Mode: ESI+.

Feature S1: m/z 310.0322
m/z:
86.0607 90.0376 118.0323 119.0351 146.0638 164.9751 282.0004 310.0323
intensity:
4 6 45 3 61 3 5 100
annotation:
[C4H8NO+] [C3H8NS+] [C4H8NOS+] - [C6H12NOS+] [C2H7NaO3PS+] [C6H14NNaO4PS2+ loss of C2H4] [C8H18NNaO4PS2+ (precursor)]
ID: Level 2: Vamidothion | C8H18NO4PS2 | [M+Na]+ | P(=O)(OC)(OC)SCCSC(C)C(=O)NC. Retention time: 2.3 min.

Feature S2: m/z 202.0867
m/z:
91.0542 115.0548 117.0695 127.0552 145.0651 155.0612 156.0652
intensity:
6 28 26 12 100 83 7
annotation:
[C7H7+] [C9H7+ loss of C3H5NO2] [C9H9+ loss of C3H3NO2] [C10H7+ loss of C2H5NO2] [C10H9O+ loss of C2H3NO] - -
ID: Composition C12H12NO2+; not identified further. (p = 1.00). Retention time: 2.7 min.

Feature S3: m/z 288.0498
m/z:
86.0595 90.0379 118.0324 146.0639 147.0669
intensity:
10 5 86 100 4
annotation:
[C4H8NO+] [C3H8NS+] [C4H8NOS+] [C6H12NOS+] -
ID: C8H18NO4PS2, seen as [M+H]+. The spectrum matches Vamidothion, CNC(=O)C(C)SCCSP(=O)(OC)OC (MSI level 2). Retention time: 2.2 min.

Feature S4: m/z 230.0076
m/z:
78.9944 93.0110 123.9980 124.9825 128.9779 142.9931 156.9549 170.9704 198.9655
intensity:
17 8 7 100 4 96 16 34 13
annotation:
- - - - [CH6O3PS+] [C2H8O3PS+ loss of C3H5NS] - - [C4H8O3PS2+ loss of CH5N]
ID: [M+H]+, C5H12NO3PS2, S=P(OC)(OC)SCC(=O)NC, Dimethoate [level 2]. Retention time: 2.4 min.

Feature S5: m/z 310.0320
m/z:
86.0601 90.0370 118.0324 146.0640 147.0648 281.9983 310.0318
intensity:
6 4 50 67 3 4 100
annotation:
[C4H8NO+] [C3H8NS+] [C4H8NOS+] [C6H12NOS+] - - [C8H18NNaO4PS2+ (precursor)]
ID: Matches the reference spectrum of Vamidothion. Formula C8H18NO4PS2, ion [M+Na]+, structure CNC(=O)C(C)SCCSP(=O)(OC)OC. Retention time: 2.2 min.

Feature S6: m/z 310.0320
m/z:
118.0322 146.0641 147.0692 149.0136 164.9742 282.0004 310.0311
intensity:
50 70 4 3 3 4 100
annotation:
[C4H8NOS+] [C6H12NOS+] - - - [C6H14NNaO4PS2+ loss of C2H4] [C8H18NNaO4PS2+ (precursor)]
ID: Vamidothion, C8H18NO4PS2, [M+Na]+, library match (level 2). SMILES CNC(=O)C(C)SCCSP(=O)(OC)OC. Retention time: 2.0 min.

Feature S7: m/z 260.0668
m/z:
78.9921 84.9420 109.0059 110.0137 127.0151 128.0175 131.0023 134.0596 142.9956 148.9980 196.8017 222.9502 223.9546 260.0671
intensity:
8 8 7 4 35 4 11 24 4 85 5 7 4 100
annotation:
- - - - - - - [C8H8NO+] - [C2H7NaO4P+] - - - [C8H16NNaO5P+ (precursor)]
ID: Tentative: Dicrotophos (C8H16NO5P, [M+Na]+), COP(=O)(OC)OC(C)=CC(=O)N(C)C, or a close isomer. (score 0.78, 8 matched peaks). Retention time: 2.0 min.

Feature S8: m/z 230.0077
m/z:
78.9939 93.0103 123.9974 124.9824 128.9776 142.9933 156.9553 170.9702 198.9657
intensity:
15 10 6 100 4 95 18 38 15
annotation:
- - - - [CH6O3PS+] [C2H8O3PS+ loss of C3H5NS] - - [C4H8O3PS2+ loss of CH5N]
ID: Dimethoate, C5H12NO3PS2, [M+H]+, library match (level 2). SMILES C(=O)(CSP(=S)(OC)OC)NC. Retention time: 2.3 min.

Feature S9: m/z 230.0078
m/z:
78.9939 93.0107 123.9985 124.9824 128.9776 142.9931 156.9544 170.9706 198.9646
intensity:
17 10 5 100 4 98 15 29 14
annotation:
- - - - [CH6O3PS+] [C2H8O3PS+ loss of C3H5NS] - - [C4H8O3PS2+ loss of CH5N]
ID: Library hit: Dimethoate; C5H12NO3PS2; [M+H]+; C(=O)(CSP(=S)(OC)OC)NC. Retention time: 2.3 min.

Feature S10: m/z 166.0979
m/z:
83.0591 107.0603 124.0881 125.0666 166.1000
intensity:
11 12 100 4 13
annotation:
- [C6H7N2+ loss of C2H5NO] [C6H10N3+ loss of C2H2O] - -
ID: Ion C8H12N3O+, likely [M+H]+ of C8H11N3O; structure open. (p = 0.98). Retention time: 7.1 min.

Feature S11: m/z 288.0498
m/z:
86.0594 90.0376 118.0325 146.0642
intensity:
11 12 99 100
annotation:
[C4H8NO+] [C3H8NS+] [C4H8NOS+] [C6H12NOS+]
ID: [M+H]+, C8H18NO4PS2, CNC(=O)C(C)SCCSP(=O)(OC)OC, Vamidothion [level 2]. Retention time: 2.3 min.

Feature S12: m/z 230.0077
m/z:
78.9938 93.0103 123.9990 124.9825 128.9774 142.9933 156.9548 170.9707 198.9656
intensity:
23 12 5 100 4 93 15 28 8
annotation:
- - - - [CH6O3PS+] [C2H8O3PS+ loss of C3H5NS] - - [C4H8O3PS2+ loss of CH5N]
ID: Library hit: Dimethoate; C5H12NO3PS2; [M+H]+; CNC(=O)CSP(=S)(OC)OC. Retention time: 2.4 min.

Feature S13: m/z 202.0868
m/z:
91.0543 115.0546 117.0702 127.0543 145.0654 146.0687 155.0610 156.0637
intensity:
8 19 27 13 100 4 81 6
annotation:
[C7H7+] [C9H7+ loss of C3H5NO2] [C9H9+ loss of C3H3NO2] [C10H7+ loss of C2H5NO2] [C10H9O+ loss of C2H3NO] - - -
ID: Composition C12H12NO2+; not identified further. (p = 1.00). Retention time: 3.0 min.

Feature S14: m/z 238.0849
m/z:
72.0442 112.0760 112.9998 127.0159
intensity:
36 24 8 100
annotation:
[C3H6NO+] [C6H10NO+] [CH6O4P+] [C2H8O4P+]
ID: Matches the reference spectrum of Dicrotophos. Formula C8H16NO5P, ion [M+H]+, structure COP(=O)(OC)OC(C)=CC(=O)N(C)C. Retention time: 2.1 min.

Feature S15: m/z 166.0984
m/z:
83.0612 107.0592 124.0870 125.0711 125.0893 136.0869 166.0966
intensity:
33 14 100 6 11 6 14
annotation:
[C4H7N2+ loss of C4H5NO] - [C6H10N3+ loss of C2H2O] [C6H9N2O+ loss of C2H3N] - [C7H10N3+ loss of CH2O] [C8H12N3O+ (precursor)]
ID: Ion C8H12N3O+, likely [M+H]+ of C8H11N3O; structure open. (p = 0.93). Retention time: 7.3 min.
Candidates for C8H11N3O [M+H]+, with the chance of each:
  N-(2,5-dimethylpyrimidin-4-yl)acetamide, CC(=O)Nc1nc(C)ncc1C (in silico) (0.07)
  CC(=O)Nc1cnc(C)nc1C (in silico) (0.04)
  other (0.89)

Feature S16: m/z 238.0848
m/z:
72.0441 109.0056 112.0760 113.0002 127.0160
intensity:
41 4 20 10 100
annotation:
[C3H6NO+] [C2H6O3P+] [C6H10NO+] [CH6O4P+] [C2H8O4P+]
ID: [M+H]+, C8H16NO5P, C(C(=O)N(C)C)=C(C)OP(=O)(OC)OC, Dicrotophos [level 2]. Retention time: 2.2 min.

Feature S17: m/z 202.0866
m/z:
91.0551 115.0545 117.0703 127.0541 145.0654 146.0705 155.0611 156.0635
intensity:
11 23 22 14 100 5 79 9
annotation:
[C7H7+] [C9H7+ loss of C3H5NO2] [C9H9+ loss of C3H3NO2] [C10H7+ loss of C2H5NO2] [C10H9O+ loss of C2H3NO] - - -
ID: Composition C12H12NO2+; not identified further. Class: Naphthalenes. (p = 1.00). Retention time: 2.7 min.

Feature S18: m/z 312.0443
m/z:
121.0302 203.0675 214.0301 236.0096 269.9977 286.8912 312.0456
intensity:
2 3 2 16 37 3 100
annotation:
- - - [C8H8NNaO4P+ loss of C3H8S] [C8H10NNaO4PS+ loss of C3H6] - [C11H16NNaO4PS+ (precursor)]
ID: [M+Na]+ of Isocarbophos (C11H16NO4PS); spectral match. COP(N)(=S)Oc1ccccc1C(=O)OC(C)C. Retention time: 3.2 min.

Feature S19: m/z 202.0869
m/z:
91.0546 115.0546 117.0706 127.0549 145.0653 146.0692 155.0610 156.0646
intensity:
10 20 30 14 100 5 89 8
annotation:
[C7H7+] [C9H7+ loss of C3H5NO2] [C9H9+ loss of C3H3NO2] [C10H7+ loss of C2H5NO2] [C10H9O+ loss of C2H3NO] - - -
ID: Composition C12H12NO2+; not identified further. (p = 1.00). Retention time: 2.8 min.

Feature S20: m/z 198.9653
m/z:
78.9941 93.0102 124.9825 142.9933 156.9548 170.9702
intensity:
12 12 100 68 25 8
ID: Composition C4H8O3PS2+; not identified further. May be an in-source fragment. (p = 0.92). Retention time: 2.4 min.

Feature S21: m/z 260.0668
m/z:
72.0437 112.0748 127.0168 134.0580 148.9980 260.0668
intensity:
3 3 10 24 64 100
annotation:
[C3H6NO+] - - [C6H9NNaO+] [C2H7NaO4P+] [C8H16NNaO5P+ (precursor)]
ID: Level 2: Dicrotophos | C8H16NO5P | [M+Na]+ | COP(=O)(OC)OC(C)=CC(=O)N(C)C. Retention time: 2.2 min.

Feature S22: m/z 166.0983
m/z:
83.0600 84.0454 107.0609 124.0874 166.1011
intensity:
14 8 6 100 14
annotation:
[C4H7N2+ loss of C4H5NO] [C4H6NO+ loss of C4H6N2] [C6H7N2+ loss of C2H5NO] [C6H10N3+ loss of C2H2O] -
ID: Ion C8H12N3O+, likely [M+H]+ of C8H11N3O; structure open. Class: Organonitrogen compounds. (p = 0.96). Retention time: 5.8 min.

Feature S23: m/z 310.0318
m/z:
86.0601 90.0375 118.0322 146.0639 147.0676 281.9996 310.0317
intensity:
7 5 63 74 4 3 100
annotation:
[C4H8NO+] [C3H8NS+] [C4H8NOS+] [C6H12NOS+] - [C6H14NNaO4PS2+ loss of C2H4] [C8H18NNaO4PS2+ (precursor)]
ID: C8H18NO4PS2, seen as [M+Na]+. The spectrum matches Vamidothion, CNC(=O)C(C)SCCSP(=O)(OC)OC (MSI level 2). Retention time: 2.3 min.

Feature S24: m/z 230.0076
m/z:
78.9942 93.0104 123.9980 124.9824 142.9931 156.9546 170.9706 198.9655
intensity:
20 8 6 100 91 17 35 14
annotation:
- - - - [C2H8O3PS+ loss of C3H5NS] - - [C4H8O3PS2+ loss of CH5N]
ID: Putatively Dimethoate (C5H12NO3PS2, [M+H]+): CNC(=O)CSP(=S)(OC)OC. Retention time: 2.4 min.

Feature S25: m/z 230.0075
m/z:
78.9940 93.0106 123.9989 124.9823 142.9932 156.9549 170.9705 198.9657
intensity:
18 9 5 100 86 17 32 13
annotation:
- - - - [C2H8O3PS+ loss of C3H5NS] - - [C4H8O3PS2+ loss of CH5N]
ID: [M+H]+, C5H12NO3PS2, CNC(=O)CSP(=S)(OC)OC, Dimethoate [level 2]. Retention time: 2.4 min.

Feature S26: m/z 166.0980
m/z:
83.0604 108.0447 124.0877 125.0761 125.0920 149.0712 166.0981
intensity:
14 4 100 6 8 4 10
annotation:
[C4H7N2+ loss of C4H5NO] [C6H6NO+ loss of C2H6N2] [C6H10N3+ loss of C2H2O] - - [C8H9N2O+ loss of NH3] [C8H12N3O+ (precursor)]
ID: Ion C8H12N3O+, likely [M+H]+ of C8H11N3O; structure open. (p = 0.96). Retention time: 6.5 min.
Candidates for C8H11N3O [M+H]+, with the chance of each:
  N-(4,6-dimethylpyrimidin-2-yl)acetamide, CC(=O)Nc1nc(C)cc(C)n1 (0.05)
  N-(2,5-dimethylpyrimidin-4-yl)acetamide, CC(=O)Nc1nc(C)ncc1C (in silico) (0.05)
  other (0.90)

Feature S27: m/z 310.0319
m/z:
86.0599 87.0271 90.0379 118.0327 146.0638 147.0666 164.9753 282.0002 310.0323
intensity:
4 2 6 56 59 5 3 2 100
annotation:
[C4H8NO+] [C4H7S+] [C3H8NS+] [C4H8NOS+] [C6H12NOS+] - [C2H7NaO3PS+] [C6H14NNaO4PS2+ loss of C2H4] [C8H18NNaO4PS2+ (precursor)]
ID: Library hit: Vamidothion; C8H18NO4PS2; [M+Na]+; O(C)P(=O)(OC)SCCSC(C)C(=O)NC. Retention time: 2.0 min.

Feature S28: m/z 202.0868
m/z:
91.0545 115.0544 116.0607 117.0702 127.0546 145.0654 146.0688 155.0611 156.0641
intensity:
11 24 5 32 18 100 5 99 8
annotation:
[C7H7+] [C9H7+ loss of C3H5NO2] - [C9H9+ loss of C3H3NO2] [C10H7+ loss of C2H5NO2] [C10H9O+ loss of C2H3NO] - - -
ID: Composition C12H12NO2+; not identified further. (p = 1.00). Retention time: 3.1 min.

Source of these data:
Mass spectrometer: maXis
Method: LC-MS/MS, qTOF maXis II HD
Material: pesticide standard mix 1
Run type: standard
Data set: Pesticide standards on the qTOF Maxis II HD in positive and negative ionisation mode. Collected for the EU project 3D-Plant2Cells
MassIVE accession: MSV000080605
